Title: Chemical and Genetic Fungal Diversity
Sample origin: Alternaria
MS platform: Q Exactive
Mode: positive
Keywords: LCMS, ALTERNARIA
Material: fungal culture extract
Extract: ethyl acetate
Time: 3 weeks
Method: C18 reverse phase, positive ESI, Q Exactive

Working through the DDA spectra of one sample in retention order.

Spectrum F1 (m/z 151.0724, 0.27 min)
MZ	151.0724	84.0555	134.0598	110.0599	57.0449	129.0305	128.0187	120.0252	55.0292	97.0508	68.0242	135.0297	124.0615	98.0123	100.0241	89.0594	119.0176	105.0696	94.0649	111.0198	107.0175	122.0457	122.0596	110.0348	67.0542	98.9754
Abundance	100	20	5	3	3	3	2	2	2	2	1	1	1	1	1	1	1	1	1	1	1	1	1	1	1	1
annotation	precursor	C3H6N3+	-	-	C2H5N2+	-	-	-	C2H3N2+	-	-	-	-	-	-	-	-	-	-	-	-	-	-	-	-	-
Result: Composition C5H7N6+; not identified further. Possibly formed in the source.

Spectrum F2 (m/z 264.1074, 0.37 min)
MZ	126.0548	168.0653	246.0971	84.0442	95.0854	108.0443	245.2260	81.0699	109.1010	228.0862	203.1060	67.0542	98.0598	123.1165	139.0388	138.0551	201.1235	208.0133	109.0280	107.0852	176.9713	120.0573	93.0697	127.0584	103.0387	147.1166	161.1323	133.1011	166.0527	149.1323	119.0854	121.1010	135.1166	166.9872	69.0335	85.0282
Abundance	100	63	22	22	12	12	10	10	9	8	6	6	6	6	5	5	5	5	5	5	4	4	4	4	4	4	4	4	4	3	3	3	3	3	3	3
annotation	C6H8NO2+	C8H10NO3+	C10H16NO6+	C4H6NO+	C7H11+	C6H6NO+	-	C6H9+	C8H13+	C10H14NO5+	-	C5H7+	C5H8NO+	C9H15+	C7H7O3+	C7H8NO2+	-	-	C6H5O2+	C8H11+	-	-	C7H9+	-	-	-	-	-	-	-	-	-	-	-	-	-
Result: C10H18NO7+; most likely C10H17NO7 as [M+H]+. No structure assigned.
Ranked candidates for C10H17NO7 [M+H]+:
  CC(=O)NC1C(O)OC(COC(C)=O)C(O)C1O (28%)
  CC(=O)N(C(C)=O)C1C(O)OC(CO)C(O)C1O (9%)
  other (63%)

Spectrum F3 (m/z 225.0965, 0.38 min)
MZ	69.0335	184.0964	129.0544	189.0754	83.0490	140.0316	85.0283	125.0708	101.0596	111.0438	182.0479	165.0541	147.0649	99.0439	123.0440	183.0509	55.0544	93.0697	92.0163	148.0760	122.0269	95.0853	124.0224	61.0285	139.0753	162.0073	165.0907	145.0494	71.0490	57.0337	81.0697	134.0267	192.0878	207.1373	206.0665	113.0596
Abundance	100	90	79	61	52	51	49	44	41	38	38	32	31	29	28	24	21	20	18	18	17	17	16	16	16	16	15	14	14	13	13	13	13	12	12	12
annotation	C4H5O+	-	C6H9O3+	C8H13O5+	C5H7O+	-	C4H5O2+	-	C5H9O2+	C6H7O2+	-	-	C6H11O4+	C5H7O2+	C7H7O2+	-	C4H7+	C7H9+	-	-	-	C7H11+	-	C2H5O2+	-	-	-	C6H9O4+	C4H7O+	C3H5O+	C6H9+	-	-	-	-	C6H9O2+
Result: C8H17O7+; most likely C8H16O7 as [M+H]+. No structure assigned.

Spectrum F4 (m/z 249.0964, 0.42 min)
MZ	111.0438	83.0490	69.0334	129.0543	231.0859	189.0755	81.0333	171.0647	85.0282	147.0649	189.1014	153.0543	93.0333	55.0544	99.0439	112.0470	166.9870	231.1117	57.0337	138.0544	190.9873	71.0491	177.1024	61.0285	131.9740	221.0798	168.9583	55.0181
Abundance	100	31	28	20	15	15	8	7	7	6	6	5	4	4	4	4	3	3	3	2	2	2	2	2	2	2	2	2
annotation	C6H7O2+	C5H7O+	C4H5O+	C6H9O3+	C10H15O6+	C8H13O5+	C5H5O+	C8H11O4+	C4H5O2+	C6H11O4+	-	C8H9O3+	C6H5O+	C4H7+	-	-	-	-	-	-	-	-	-	-	-	-	-	-
Result: C10H17O7+; most likely C10H16O7 as [M+H]+. No structure assigned.

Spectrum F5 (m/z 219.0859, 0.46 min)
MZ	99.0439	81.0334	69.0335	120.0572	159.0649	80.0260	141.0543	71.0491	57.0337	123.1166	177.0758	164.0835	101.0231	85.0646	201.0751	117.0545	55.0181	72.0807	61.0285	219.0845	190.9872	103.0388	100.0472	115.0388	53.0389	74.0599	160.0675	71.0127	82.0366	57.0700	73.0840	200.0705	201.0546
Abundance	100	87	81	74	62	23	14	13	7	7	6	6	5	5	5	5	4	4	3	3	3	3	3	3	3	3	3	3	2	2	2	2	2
annotation	C5H7O2+	C5H5O+	C4H5O+	C8H8O+•	C7H11O4+	C5H4O+•	C7H9O3+	C4H7O+	C3H5O+	-	C7H13O5+	-	C4H5O3+	C5H9O+	C9H13O5+	C5H9O3+	C3H3O+	-	-	precursor	-	-	-	-	-	-	-	-	-	-	-	-	-
Result: C9H15O6+; most likely C9H14O6 as [M+H]+. No structure assigned.

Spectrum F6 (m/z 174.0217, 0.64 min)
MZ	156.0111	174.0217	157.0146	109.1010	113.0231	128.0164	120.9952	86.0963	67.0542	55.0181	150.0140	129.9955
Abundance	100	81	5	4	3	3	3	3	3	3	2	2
annotation	C6H6NO2S+	precursor	-	-	-	-	-	-	-	-	-	-
Result: Composition C6H8NO3S+; not identified further.

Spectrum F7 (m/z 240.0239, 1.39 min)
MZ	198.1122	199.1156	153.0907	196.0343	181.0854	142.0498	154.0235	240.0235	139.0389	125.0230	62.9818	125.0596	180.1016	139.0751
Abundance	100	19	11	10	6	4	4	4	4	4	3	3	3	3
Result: No annotation.

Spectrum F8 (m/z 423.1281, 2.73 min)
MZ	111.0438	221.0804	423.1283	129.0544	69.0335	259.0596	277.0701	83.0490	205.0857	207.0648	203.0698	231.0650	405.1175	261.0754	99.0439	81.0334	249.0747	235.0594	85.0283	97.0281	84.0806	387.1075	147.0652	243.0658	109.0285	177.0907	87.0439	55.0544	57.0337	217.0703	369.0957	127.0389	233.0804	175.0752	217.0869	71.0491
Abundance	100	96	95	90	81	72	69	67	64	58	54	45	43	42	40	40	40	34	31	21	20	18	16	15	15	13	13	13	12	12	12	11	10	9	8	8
annotation	C6H7O2+	C12H13O4+	precursor	C6H9O3+	C4H5O+	C14H11O5+	C14H13O6+	C5H7O+	C12H13O3+	C11H11O4+	C12H11O3+	C13H11O4+	C20H21O9+	C14H13O5+	C5H7O2+	C5H5O+	C13H13O5+	C12H11O5+	C4H5O2+	C5H5O2+	-	C20H19O8+	C6H11O4+	-	C6H5O2+	C11H13O2+	C4H7O2+	C4H7+	C3H5O+	C9H13O6+	C20H17O7+	C6H7O3+	C13H13O4+	C11H11O2+	-	C4H7O+
Result: Level 4: C20H22O10 | [M+H]+.

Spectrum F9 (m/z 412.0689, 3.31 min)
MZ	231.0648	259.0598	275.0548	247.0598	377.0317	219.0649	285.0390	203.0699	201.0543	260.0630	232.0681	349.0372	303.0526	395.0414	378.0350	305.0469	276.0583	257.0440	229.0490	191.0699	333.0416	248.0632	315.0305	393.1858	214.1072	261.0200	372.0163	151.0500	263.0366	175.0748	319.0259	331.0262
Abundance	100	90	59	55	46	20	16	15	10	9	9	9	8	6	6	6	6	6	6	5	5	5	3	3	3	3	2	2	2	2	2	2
annotation	C13H11O4+	C14H11O5+	C14H11O6+	C13H11O5+	C17H13O8S+	C12H11O4+	C15H9O6+	C12H11O3+	C12H9O3+	-	-	C16H13O7S+	C12H15O7S+	C17H15O9S+	-	C15H13O5S+	-	C14H9O5+	C13H9O4+	C11H11O3+	C16H13O6S+	-	-	-	-	-	-	-	-	-	-	-
Result: C17H18NO9S+; most likely C17H14O9S as [M+NH4]+. No structure assigned.

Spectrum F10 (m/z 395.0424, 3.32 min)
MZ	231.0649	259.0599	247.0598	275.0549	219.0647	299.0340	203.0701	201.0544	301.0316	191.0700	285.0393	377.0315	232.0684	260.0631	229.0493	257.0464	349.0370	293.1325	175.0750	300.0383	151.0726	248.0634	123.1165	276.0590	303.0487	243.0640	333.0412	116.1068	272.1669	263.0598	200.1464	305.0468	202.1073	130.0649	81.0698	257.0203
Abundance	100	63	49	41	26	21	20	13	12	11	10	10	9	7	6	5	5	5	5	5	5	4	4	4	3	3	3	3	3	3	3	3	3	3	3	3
annotation	C13H11O4+	C14H11O5+	C13H11O5+	C14H11O6+	C12H11O4+	-	C12H11O3+	C12H9O3+	-	C11H11O3+	C15H9O6+	C17H13O8S+	-	-	C13H9O4+	-	C16H13O7S+	-	C11H11O2+	-	-	-	-	-	-	-	-	-	-	-	-	-	-	-	-	-
Result: C17H15O9S+; most likely C17H14O9S as [M+H]+. No structure assigned.

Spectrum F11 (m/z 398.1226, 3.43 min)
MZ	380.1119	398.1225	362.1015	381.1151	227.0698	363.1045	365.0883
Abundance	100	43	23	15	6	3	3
annotation	C21H18NO6+	precursor	C21H16NO5+	-	C14H11O3+	-	-
Result: Tentative composition C21H20NO7+.

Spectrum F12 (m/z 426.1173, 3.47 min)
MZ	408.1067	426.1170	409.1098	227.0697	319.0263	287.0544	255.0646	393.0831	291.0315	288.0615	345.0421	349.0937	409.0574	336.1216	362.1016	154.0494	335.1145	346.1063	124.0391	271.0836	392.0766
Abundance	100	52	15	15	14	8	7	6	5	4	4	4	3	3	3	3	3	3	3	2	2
annotation	C22H18NO7+	precursor	-	C14H11O3+	-	C15H11O6+	C15H11O4+	-	-	-	-	-	-	-	-	-	-	-	-	-	-
Result: Tentative composition C22H20NO8+.

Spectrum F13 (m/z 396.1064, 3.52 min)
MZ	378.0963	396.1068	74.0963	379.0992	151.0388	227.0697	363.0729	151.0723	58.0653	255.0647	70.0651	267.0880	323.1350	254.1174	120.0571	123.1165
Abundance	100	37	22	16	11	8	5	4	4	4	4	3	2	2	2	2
annotation	C21H16NO6+	precursor	-	-	C8H7O3+	C14H11O3+	-	-	-	-	-	-	-	-	-	-
Result: Level 4: C21H17NO7 | [M+H]+.

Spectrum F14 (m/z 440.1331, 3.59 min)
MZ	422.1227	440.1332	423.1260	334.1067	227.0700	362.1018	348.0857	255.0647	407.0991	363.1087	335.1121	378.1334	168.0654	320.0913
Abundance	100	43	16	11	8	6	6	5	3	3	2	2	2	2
annotation	C23H20NO7+	precursor	-	C20H16NO4+	C14H11O3+	C21H16NO5+	C20H14NO5+	C15H11O4+	-	-	-	-	-	-
Result: Tentative composition C23H22NO8+.

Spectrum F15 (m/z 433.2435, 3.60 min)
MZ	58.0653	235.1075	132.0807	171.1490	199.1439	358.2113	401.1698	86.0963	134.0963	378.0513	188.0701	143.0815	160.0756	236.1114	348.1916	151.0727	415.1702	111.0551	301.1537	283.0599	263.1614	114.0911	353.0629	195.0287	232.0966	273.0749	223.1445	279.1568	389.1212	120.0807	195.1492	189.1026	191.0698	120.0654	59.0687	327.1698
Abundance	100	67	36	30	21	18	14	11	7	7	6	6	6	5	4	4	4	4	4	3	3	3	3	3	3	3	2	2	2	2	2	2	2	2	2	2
annotation	C3H8N+	C12H15N2O3+	C9H10N+	C9H19N2O+	C10H19N2O2+	C20H28N3O3+	-	C5H12N+	C9H12N+	-	C11H10NO2+	C6H11N2O2+	C10H10NO+	-	C18H26N3O4+	-	-	-	-	-	-	-	-	-	-	-	-	-	-	-	-	-	-	-	-	-
Result: C22H33N4O5+; most likely C22H32N4O5 as [M+H]+. No structure assigned.

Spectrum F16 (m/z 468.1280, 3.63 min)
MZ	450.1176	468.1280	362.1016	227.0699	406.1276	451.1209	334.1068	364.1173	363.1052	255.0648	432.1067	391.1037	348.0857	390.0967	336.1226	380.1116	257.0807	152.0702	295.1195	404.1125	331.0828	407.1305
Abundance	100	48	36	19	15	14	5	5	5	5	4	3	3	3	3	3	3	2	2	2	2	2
annotation	C24H20NO8+	precursor	C21H16NO5+	C14H11O3+	C23H20NO6+	-	C20H16NO4+	C21H18NO5+	-	C15H11O4+	C24H18NO7+	-	-	-	-	-	-	-	-	-	-	-
Result: Composition C24H22NO9+; not identified further.

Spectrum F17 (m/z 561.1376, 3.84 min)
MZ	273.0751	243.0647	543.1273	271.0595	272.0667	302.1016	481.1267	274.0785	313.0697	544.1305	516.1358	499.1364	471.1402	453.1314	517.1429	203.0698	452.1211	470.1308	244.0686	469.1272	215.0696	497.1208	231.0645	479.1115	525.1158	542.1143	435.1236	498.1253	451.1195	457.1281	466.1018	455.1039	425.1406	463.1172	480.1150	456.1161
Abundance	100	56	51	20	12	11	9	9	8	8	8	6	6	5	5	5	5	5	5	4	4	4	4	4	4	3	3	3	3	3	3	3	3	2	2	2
annotation	C15H13O5+	C14H11O4+	C30H23O10+	C15H11O5+	C15H12O5+•	-	C29H21O7+	-	C17H13O6+	-	-	C29H23O8+	-	C28H21O6+	-	C12H11O3+	-	-	-	C28H21O7+	C13H11O3+	-	-	-	-	-	-	-	-	-	-	-	-	-	-	-
Result: C30H25O11+; most likely C30H24O11 as [M+H]+. No structure assigned.

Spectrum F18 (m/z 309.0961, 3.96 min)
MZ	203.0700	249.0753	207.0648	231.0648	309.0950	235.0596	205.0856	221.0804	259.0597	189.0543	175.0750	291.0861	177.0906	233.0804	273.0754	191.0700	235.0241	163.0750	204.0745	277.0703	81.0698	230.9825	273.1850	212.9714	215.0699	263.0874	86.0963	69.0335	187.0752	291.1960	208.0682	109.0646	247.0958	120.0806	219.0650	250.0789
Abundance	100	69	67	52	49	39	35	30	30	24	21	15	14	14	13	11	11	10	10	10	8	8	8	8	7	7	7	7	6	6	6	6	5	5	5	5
annotation	C12H11O3+	C13H13O5+	C11H11O4+	C13H11O4+	precursor	C12H11O5+	C12H13O3+	C12H13O4+	C14H11O5+	C11H9O3+	C11H11O2+	C15H15O6+	C11H13O2+	C13H13O4+	C15H13O5+	C11H11O3+	C11H7O6+	C10H11O2+	-	C14H13O6+	C6H9+	-	-	-	C13H11O3+	-	-	C4H5O+	C12H11O2+	-	-	C7H9O+	C14H15O4+	-	C12H11O4+	-
Result: Composition C15H17O7+; not identified further.
